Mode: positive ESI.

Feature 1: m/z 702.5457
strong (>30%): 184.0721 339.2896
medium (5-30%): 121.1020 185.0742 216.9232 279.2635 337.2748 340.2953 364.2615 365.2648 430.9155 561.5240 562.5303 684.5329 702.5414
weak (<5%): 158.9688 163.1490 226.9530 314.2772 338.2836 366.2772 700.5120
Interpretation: Composition C39H77NO7P+; not identified further. (p = 0.96). Retention 786 s.
Peaks: 702.5414 precursor; 684.5329 C39H75NO6P+ (H2O lost); 562.5303 C33H73NO3P+; 561.5240 C37H69O3+; 339.2896 C21H39O3+; 337.2748 C21H37O3+; 184.0721 C5H15NO4P+; 163.1490 C12H19+; 158.9688 CH4O7P+; 121.1020 C9H13+

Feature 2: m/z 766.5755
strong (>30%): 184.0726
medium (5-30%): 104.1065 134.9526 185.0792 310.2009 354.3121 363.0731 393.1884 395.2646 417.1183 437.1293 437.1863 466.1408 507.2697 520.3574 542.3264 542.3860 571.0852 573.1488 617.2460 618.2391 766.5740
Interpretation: Lipid: PC O-36:5 (C44H80NO7P, [M+H]+). Retention 384 s.
Peaks: 766.5740 precursor; 542.3264 C28H49NO7P+; 520.3574 C30H51NO4P+; 310.2009 C17H28NO4+; 184.0726 C5H15NO4P+; 104.1065 C5H14NO+

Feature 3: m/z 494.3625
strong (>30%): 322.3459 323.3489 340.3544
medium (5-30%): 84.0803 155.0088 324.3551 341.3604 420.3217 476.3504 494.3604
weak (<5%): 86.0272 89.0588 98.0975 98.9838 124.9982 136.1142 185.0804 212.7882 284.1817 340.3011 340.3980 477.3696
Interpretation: Lipid LPE O-20:1 (C25H52NO6P, [M+H]+); chains and positions are not fixed. (p = 0.93). Retention 491 s.
Peaks: 494.3604 precursor; 476.3504 C25H51NO5P+ (H2O lost); 420.3217 C22H47NO4P+ (C3H6O2 lost); 322.3459 C22H44N+; 84.0803 C5H10N+

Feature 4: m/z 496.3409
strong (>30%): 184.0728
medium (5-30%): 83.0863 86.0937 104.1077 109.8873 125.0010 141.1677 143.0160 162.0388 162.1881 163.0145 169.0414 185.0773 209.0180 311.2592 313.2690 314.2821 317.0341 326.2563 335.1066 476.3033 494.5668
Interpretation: [M+H]+ of LPC 16:0, C24H50NO7P (rule-based lipid annotation). Retention 385 s.
Peaks: 311.2592 C19H35O3+; 184.0728 C5H15NO4P+; 163.0145 C5H8O4P+; 104.1077 C5H14NO+; 83.0863 C6H11+

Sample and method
Source: Homo sapiens
MS platform: maXis
Preparation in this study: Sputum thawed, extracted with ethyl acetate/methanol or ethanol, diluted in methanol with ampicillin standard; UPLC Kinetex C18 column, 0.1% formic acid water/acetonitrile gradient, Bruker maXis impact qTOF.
Sample metadata: method: C18 reversed-phase, positive ESI, maXis qTOF; material: sputum
Dataset: Cross Sectional CF Sputum Samples
